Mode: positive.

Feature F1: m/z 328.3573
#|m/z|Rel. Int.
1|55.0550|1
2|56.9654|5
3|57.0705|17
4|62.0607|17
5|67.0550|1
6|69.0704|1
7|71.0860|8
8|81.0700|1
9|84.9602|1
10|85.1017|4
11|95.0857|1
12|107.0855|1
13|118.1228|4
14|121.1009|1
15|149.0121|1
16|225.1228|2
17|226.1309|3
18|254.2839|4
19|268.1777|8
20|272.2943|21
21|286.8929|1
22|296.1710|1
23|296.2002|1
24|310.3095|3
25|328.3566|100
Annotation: Likely formula C21H45NO ([M+H]+, ion C21H46NO+). Likely class: Organonitrogen compounds. RT 6.8 min.
Annotated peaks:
- 57.0705 = C4H9+
- 62.0607 = C2H8NO+
- 69.0704 = C5H9+
- 71.0860 = C5H11+
- 81.0700 = C6H9+
- 85.1017 = C6H13+
- 95.0857 = C7H11+
- 118.1228 = C6H16NO+
- 254.2839 = C17H36N+ (loss of C4H10O)
- 272.2943 = C17H38NO+ (loss of C4H8)
- 328.3566 = C21H46NO+ precursor

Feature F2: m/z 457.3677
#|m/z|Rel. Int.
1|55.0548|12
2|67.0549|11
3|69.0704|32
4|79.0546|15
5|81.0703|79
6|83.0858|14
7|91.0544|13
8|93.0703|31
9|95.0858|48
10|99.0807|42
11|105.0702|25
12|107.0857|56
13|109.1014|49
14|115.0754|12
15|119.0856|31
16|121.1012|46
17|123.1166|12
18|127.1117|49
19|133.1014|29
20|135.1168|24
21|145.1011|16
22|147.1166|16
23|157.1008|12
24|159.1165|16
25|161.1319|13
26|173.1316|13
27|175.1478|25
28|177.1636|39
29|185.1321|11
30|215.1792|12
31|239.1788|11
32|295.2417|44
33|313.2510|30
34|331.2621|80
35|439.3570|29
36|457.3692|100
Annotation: Likely formula C30H48O3 ([M+H]+, ion C30H49O3+). RT 6.8 min.
Annotated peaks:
- 55.0548 = C4H7+
- 67.0549 = C5H7+
- 69.0704 = C5H9+
- 79.0546 = C6H7+
- 81.0703 = C6H9+
- 83.0858 = C6H11+
- 91.0544 = C7H7+
- 93.0703 = C7H9+
- 95.0858 = C7H11+
- 99.0807 = C6H11O+
- 105.0702 = C8H9+
- 107.0857 = C8H11+
- 109.1014 = C8H13+
- 115.0754 = C6H11O2+
- 119.0856 = C9H11+
- 121.1012 = C9H13+
- 123.1166 = C9H15+
- 127.1117 = C8H15O+
- 133.1014 = C10H13+
- 135.1168 = C10H15+
- 145.1011 = C11H13+
- 147.1166 = C11H15+
- 157.1008 = C12H13+
- 159.1165 = C12H15+
- 161.1319 = C12H17+
- 175.1478 = C13H19+
- 177.1636 = C13H21+
- 185.1321 = C14H17+
- 215.1792 = C16H23+
- 239.1788 = C18H23+
- 295.2417 = C22H31+
- 331.2621 = C22H35O2+
- 439.3570 = C30H47O2+ (loss of H2O)
- 457.3692 = C30H49O3+ precursor
Possible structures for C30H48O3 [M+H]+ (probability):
- CC(C)=CCCC(C)(O)C1CCC2(C)C3CC=C4C(CCC(O)C4(C)C)C3(C)C(=O)CC12C (0.09)
- CC1(C)CCCC(C)(C2CCC3(C)C2C(=O)CC2C4(C)CCC(=O)C(C)(C)C4CCC23C)O1 (0.05)
- other (0.86)

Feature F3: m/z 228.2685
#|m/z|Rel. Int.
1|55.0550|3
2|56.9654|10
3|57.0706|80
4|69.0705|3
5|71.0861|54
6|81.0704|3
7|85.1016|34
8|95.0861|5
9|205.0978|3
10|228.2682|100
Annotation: Ion formula C15H34N+; adduct and structure open. RT 6.1 min.
Annotated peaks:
- 57.0706 = C4H9+
- 71.0861 = C5H11+
- 85.1016 = C6H13+
- 228.2682 = C15H34N+ precursor

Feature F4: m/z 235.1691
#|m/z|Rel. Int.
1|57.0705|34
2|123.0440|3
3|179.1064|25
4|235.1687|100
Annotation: Ion formula C15H23O2+; adduct and structure open. RT 6.4 min.
Annotated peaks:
- 57.0705 = C4H9+
- 123.0440 = C7H7O2+
- 179.1064 = C11H15O2+ (loss of C4H8)
- 235.1687 = C15H23O2+ precursor

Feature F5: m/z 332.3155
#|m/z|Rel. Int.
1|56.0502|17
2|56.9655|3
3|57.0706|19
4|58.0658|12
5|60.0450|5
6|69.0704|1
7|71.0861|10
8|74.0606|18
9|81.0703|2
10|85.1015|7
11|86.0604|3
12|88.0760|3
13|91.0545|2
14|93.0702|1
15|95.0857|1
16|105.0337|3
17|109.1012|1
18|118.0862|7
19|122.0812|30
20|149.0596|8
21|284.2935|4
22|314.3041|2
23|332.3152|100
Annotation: Ion formula C19H42NO3+; adduct and structure open. Likely class: Organonitrogen compounds. RT 6.1 min.
Annotated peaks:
- 56.0502 = C3H6N+
- 57.0706 = C4H9+
- 58.0658 = C3H8N+
- 60.0450 = C2H6NO+
- 71.0861 = C5H11+
- 74.0606 = C3H8NO+
- 81.0703 = C6H9+
- 85.1015 = C6H13+
- 86.0604 = C4H8NO+
- 88.0760 = C4H10NO+
- 91.0545 = C7H7+
- 118.0862 = C5H12NO2+
- 122.0812 = C4H12NO3+
- 332.3152 = C19H42NO3+ precursor

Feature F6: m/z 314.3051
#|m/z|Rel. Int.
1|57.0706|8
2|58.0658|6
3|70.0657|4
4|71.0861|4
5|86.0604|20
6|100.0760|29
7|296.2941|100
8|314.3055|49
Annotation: Likely formula C19H39NO2 ([M+H]+, ion C19H40NO2+). RT 6.3 min.
Annotated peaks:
- 57.0706 = C4H9+
- 58.0658 = C3H8N+
- 86.0604 = C4H8NO+
- 100.0760 = C5H10NO+
- 296.2941 = C19H38NO+ (loss of H2O)
- 314.3055 = C19H40NO2+ precursor

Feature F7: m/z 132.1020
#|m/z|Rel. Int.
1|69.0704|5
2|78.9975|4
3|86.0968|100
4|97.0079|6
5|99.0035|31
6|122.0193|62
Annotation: Likely formula C6H13NO2 ([M+H]+, ion C6H14NO2+). Likely class: Carboxylic acids and derivatives. RT 6.1 min.
Annotated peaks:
- 69.0704 = C5H9+ (loss of CH5NO2)
- 86.0968 = C5H12N+ (loss of CH2O2)
Possible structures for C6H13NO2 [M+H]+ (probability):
- Leucine, CC(C)CC(N)C(=O)O (0.30)
- Isoleucine, CCC(C)C(N)C(=O)O (0.13)
- Norleucine, CCCCC(N)C(=O)O (0.03)
- other (0.54)

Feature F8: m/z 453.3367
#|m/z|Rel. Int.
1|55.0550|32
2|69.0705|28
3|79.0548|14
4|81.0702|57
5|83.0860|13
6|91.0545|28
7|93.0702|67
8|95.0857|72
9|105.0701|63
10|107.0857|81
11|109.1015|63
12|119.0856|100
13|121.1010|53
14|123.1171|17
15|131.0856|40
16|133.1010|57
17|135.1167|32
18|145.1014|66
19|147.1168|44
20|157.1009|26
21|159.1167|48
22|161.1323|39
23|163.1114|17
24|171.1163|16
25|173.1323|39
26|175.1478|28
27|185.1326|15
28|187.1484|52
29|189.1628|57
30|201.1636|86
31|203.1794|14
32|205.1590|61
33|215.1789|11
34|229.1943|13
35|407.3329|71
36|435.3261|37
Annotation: Ion formula C30H45O3+; adduct and structure open. Likely class: Prenol lipids. RT 6.4 min.
Annotated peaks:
- 55.0550 = C4H7+
- 69.0705 = C5H9+
- 79.0548 = C6H7+
- 81.0702 = C6H9+
- 83.0860 = C6H11+
- 91.0545 = C7H7+
- 93.0702 = C7H9+
- 95.0857 = C7H11+
- 105.0701 = C8H9+
- 107.0857 = C8H11+
- 109.1015 = C8H13+
- 119.0856 = C9H11+
- 121.1010 = C9H13+
- 123.1171 = C9H15+
- 131.0856 = C10H11+
- 133.1010 = C10H13+
- 135.1167 = C10H15+
- 145.1014 = C11H13+
- 147.1168 = C11H15+
- 157.1009 = C12H13+
- 159.1167 = C12H15+
- 161.1323 = C12H17+
- 163.1114 = C11H15O+
- 171.1163 = C13H15+
- 173.1323 = C13H17+
- 175.1478 = C13H19+
- 185.1326 = C14H17+
- 187.1484 = C14H19+
- 201.1636 = C15H21+
- 203.1794 = C15H23+
- 205.1590 = C14H21O+
- 215.1789 = C16H23+
- 229.1943 = C17H25+
- 407.3329 = C29H43O+ (loss of CH2O2)
- 435.3261 = C30H43O2+ (loss of H2O)

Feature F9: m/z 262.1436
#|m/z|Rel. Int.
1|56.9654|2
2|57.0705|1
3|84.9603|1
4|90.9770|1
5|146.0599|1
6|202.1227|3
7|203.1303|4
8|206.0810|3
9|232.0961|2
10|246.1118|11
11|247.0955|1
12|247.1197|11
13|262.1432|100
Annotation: Likely formula C15H19NO3 ([M+H]+, ion C15H20NO3+). Likely class: Benzoxazoles. RT 6.7 min.
Annotated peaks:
- 57.0705 = C4H9+
- 146.0599 = C9H8NO+
- 202.1227 = C13H16NO+ (loss of C2H4O2)
- 203.1303 = C13H17NO+•
- 206.0810 = C11H12NO3+ (loss of C4H8)
- 232.0961 = C13H14NO3+ (loss of C2H6)
- 246.1118 = C14H16NO3+ (loss of CH4)
- 247.1197 = C14H17NO3+•
- 262.1432 = C15H20NO3+ precursor

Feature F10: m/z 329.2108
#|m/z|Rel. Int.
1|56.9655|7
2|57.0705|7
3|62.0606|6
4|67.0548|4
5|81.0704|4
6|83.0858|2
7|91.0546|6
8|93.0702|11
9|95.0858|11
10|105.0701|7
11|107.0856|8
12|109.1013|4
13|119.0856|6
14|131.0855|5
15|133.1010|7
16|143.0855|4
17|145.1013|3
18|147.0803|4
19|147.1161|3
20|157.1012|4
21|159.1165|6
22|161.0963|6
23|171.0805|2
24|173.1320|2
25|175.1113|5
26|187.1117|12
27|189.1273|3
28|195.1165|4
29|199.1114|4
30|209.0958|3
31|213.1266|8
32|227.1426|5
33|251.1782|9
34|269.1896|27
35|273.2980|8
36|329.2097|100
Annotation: Ion formula C21H29O3+; adduct and structure open. RT 6.7 min.
Annotated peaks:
- 57.0705 = C4H9+
- 67.0548 = C5H7+
- 81.0704 = C6H9+
- 83.0858 = C6H11+
- 91.0546 = C7H7+
- 93.0702 = C7H9+
- 95.0858 = C7H11+
- 105.0701 = C8H9+
- 107.0856 = C8H11+
- 109.1013 = C8H13+
- 119.0856 = C9H11+
- 131.0855 = C10H11+
- 133.1010 = C10H13+
- 143.0855 = C11H11+
- 145.1013 = C11H13+
- 147.0803 = C10H11O+
- 147.1161 = C11H15+
- 157.1012 = C12H13+
- 159.1165 = C12H15+
- 161.0963 = C11H13O+
- 171.0805 = C12H11O+
- 173.1320 = C13H17+
- 175.1113 = C12H15O+
- 187.1117 = C13H15O+
- 189.1273 = C13H17O+
- 195.1165 = C15H15+
- 199.1114 = C14H15O+
- 213.1266 = C15H17O+
- 227.1426 = C16H19O+
- 269.1896 = C19H25O+ (loss of C2H4O2)
- 329.2097 = C21H29O3+ precursor
Possible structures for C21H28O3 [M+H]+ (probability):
- methyl 7-oxodehydroabietate, COC(=O)C1(C)CCCC2(C)c3ccc(C(C)C)cc3C(=O)CC12 (0.06)
- C=C1CC23CC1CCC2C1(C)CCCC(C)(C(=O)OC)C1=CC3=O (0.06)
- C=C1C(=O)C23CCC4C(C)(C(=O)OC)CCCC4(C)C2=CCC1C3 (0.05)
- C=C1CC23CCC1CC2C1(C)CCCC(C)(C(=O)OC)C1=CC3=O (0.04)
- other (0.79)

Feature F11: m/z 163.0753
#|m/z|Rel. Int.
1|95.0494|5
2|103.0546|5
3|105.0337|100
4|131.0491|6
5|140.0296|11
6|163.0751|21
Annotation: Ion formula C10H11O2+; adduct and structure open. RT 6.5 min.
Annotated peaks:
- 95.0494 = C6H7O+ (loss of C4H4O)
- 103.0546 = C8H7+ (loss of C2H4O2)
- 105.0337 = C7H5O+ (loss of C3H6O)
- 131.0491 = C9H7O+ (loss of CH4O)
- 163.0751 = C10H11O2+ precursor

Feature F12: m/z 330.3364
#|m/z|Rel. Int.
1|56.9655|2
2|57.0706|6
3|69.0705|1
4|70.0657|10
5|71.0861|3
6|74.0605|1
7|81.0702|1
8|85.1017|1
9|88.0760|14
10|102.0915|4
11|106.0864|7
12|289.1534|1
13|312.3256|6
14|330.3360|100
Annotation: Ion formula C20H44NO2+; adduct and structure open. RT 6.5 min.
Annotated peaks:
- 57.0706 = C4H9+
- 69.0705 = C5H9+
- 71.0861 = C5H11+
- 81.0702 = C6H9+
- 85.1017 = C6H13+
- 312.3256 = C20H42NO+ (loss of H2O)
- 330.3360 = C20H44NO2+ precursor

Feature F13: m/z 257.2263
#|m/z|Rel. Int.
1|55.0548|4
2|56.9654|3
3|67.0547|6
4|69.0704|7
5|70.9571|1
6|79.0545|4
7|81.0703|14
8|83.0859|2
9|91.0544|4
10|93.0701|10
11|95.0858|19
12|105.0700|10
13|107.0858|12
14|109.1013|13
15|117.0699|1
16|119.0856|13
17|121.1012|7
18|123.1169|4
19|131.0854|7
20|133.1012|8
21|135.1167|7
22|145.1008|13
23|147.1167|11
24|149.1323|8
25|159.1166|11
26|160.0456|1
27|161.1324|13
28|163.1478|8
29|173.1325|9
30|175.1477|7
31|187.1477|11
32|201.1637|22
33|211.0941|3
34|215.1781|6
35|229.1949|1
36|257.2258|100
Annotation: Ion formula C19H29+; adduct and structure open. RT 6.6 min.
Annotated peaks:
- 55.0548 = C4H7+
- 67.0547 = C5H7+
- 69.0704 = C5H9+
- 79.0545 = C6H7+
- 81.0703 = C6H9+
- 83.0859 = C6H11+
- 91.0544 = C7H7+
- 93.0701 = C7H9+
- 95.0858 = C7H11+
- 105.0700 = C8H9+
- 107.0858 = C8H11+
- 109.1013 = C8H13+
- 117.0699 = C9H9+
- 119.0856 = C9H11+
- 121.1012 = C9H13+
- 123.1169 = C9H15+
- 131.0854 = C10H11+
- 133.1012 = C10H13+
- 135.1167 = C10H15+
- 145.1008 = C11H13+
- 147.1167 = C11H15+
- 149.1323 = C11H17+
- 159.1166 = C12H15+ (loss of C7H14)
- 161.1324 = C12H17+ (loss of C7H12)
- 163.1478 = C12H19+ (loss of C7H10)
- 173.1325 = C13H17+ (loss of C6H12)
- 175.1477 = C13H19+ (loss of C6H10)
- 187.1477 = C14H19+ (loss of C5H10)
- 201.1637 = C15H21+ (loss of C4H8)
- 229.1949 = C17H25+ (loss of C2H4)
- 257.2258 = C19H29+ precursor

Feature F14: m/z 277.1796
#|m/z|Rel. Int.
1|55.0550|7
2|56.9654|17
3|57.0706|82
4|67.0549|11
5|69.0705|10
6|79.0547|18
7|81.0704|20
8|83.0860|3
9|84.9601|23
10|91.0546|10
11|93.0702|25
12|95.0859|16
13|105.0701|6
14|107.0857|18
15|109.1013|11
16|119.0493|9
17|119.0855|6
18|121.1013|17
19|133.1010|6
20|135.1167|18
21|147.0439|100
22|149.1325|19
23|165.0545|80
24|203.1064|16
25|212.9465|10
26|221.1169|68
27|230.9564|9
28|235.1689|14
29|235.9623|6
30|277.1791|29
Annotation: Ion formula C17H25O3+; adduct and structure open. RT 6.1 min.
Annotated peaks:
- 55.0550 = C4H7+
- 57.0706 = C4H9+
- 67.0549 = C5H7+
- 69.0705 = C5H9+
- 79.0547 = C6H7+
- 81.0704 = C6H9+
- 91.0546 = C7H7+
- 93.0702 = C7H9+
- 95.0859 = C7H11+
- 105.0701 = C8H9+
- 107.0857 = C8H11+
- 109.1013 = C8H13+
- 119.0493 = C8H7O+
- 119.0855 = C9H11+
- 121.1013 = C9H13+
- 133.1010 = C10H13+
- 135.1167 = C10H15+
- 147.0439 = C9H7O2+
- 149.1325 = C11H17+
- 165.0545 = C9H9O3+
- 203.1064 = C13H15O2+ (loss of C4H10O)
- 221.1169 = C13H17O3+ (loss of C4H8)
- 235.1689 = C15H23O2+ (loss of C2H2O)
- 277.1791 = C17H25O3+ precursor

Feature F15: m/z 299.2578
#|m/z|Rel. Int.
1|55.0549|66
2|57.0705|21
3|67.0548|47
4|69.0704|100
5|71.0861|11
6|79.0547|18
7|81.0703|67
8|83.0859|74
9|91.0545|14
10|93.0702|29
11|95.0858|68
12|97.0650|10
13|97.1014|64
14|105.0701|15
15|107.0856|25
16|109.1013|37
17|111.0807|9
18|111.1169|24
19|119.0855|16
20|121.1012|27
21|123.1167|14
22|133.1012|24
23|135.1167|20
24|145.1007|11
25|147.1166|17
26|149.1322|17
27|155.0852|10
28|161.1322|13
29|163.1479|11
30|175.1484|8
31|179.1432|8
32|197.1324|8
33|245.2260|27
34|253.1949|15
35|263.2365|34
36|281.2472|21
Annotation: Ion formula C18H35O3+; adduct and structure open. RT 6.6 min.
Annotated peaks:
- 55.0549 = C4H7+
- 57.0705 = C4H9+
- 67.0548 = C5H7+
- 69.0704 = C5H9+
- 71.0861 = C5H11+
- 79.0547 = C6H7+
- 81.0703 = C6H9+
- 83.0859 = C6H11+
- 91.0545 = C7H7+
- 93.0702 = C7H9+
- 95.0858 = C7H11+
- 97.0650 = C6H9O+
- 97.1014 = C7H13+
- 105.0701 = C8H9+
- 107.0856 = C8H11+
- 109.1013 = C8H13+
- 111.0807 = C7H11O+
- 111.1169 = C8H15+
- 119.0855 = C9H11+
- 121.1012 = C9H13+
- 123.1167 = C9H15+
- 133.1012 = C10H13+
- 135.1167 = C10H15+
- 145.1007 = C11H13+
- 147.1166 = C11H15+
- 149.1322 = C11H17+
- 161.1322 = C12H17+
- 163.1479 = C12H19+
- 245.2260 = C18H29+ (loss of 3 H2O)
- 263.2365 = C18H31O+ (loss of 2 H2O)
- 281.2472 = C18H33O2+ (loss of H2O)

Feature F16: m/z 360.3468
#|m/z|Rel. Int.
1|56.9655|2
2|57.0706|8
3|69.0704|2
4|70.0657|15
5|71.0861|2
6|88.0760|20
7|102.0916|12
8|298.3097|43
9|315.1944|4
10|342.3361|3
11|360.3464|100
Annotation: Ion formula C21H46NO3+; adduct and structure open. Likely class: Organonitrogen compounds. RT 6.2 min.
Annotated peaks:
- 57.0706 = C4H9+
- 69.0704 = C5H9+
- 70.0657 = C4H8N+
- 71.0861 = C5H11+
- 88.0760 = C4H10NO+
- 102.0916 = C5H12NO+
- 298.3097 = C19H40NO+ (loss of C2H6O2)
- 342.3361 = C21H44NO2+ (loss of H2O)
- 360.3464 = C21H46NO3+ precursor

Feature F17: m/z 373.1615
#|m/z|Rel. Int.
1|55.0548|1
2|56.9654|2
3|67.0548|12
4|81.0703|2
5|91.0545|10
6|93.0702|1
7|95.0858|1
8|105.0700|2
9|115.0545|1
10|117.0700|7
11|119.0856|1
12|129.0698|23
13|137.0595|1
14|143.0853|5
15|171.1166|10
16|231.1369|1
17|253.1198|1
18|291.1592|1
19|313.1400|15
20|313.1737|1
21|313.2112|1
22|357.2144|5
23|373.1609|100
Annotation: Likely formula C19H26O6 ([M+Na]+, ion C19H26NaO6+). RT 5.9 min.
Annotated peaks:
- 55.0548 = C4H7+
- 67.0548 = C5H7+
- 81.0703 = C6H9+
- 91.0545 = C7H7+
- 93.0702 = C7H9+
- 105.0700 = C8H9+
- 117.0700 = C9H9+
- 129.0698 = C10H9+
- 137.0595 = C8H9O2+
- 143.0853 = C11H11+
- 171.1166 = C13H15+
- 373.1609 = C19H26NaO6+ precursor

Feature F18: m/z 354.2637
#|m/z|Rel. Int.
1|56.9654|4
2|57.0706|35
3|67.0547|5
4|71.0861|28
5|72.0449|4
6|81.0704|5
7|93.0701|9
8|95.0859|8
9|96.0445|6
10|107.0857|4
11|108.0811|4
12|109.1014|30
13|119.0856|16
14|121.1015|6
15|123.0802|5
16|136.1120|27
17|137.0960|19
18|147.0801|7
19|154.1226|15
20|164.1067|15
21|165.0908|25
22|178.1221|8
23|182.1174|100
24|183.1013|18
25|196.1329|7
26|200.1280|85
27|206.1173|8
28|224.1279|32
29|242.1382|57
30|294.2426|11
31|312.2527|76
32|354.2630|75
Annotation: Ion formula C20H36NO4+; adduct and structure open. RT 6.5 min.
Annotated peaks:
- 57.0706 = C4H9+
- 67.0547 = C5H7+
- 71.0861 = C5H11+
- 72.0449 = C3H6NO+
- 81.0704 = C6H9+
- 93.0701 = C7H9+
- 95.0859 = C7H11+
- 96.0445 = C5H6NO+
- 107.0857 = C8H11+
- 109.1014 = C8H13+
- 119.0856 = C9H11+
- 121.1015 = C9H13+
- 123.0802 = C8H11O+
- 136.1120 = C9H14N+
- 137.0960 = C9H13O+
- 147.0801 = C10H11O+
- 154.1226 = C9H16NO+
- 164.1067 = C10H14NO+
- 165.0908 = C10H13O2+
- 178.1221 = C11H16NO+
- 182.1174 = C10H16NO2+
- 183.1013 = C10H15O3+
- 196.1329 = C11H18NO2+
- 200.1280 = C10H18NO3+
- 224.1279 = C12H18NO3+
- 242.1382 = C12H20NO4+
- 294.2426 = C18H32NO2+ (loss of C2H4O2)
- 312.2527 = C18H34NO3+ (loss of C2H2O)
- 354.2630 = C20H36NO4+ precursor

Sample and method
MS platform: Q Exactive Plus
Study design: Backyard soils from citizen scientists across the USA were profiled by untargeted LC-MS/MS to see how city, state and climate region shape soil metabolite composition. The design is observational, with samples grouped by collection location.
This injection: extract: methanol/dichloromethane/ethyl acetate/acetonitrile 1:1:1:1; state: CA; setting: city: Ladera Ranch; material: backyard soil; method: C18 reverse phase, positive mode, Q Exactive Plus
Study: Universtiy of Oklahoma USA soils 2019
Tags: soil, citizen science
Accession: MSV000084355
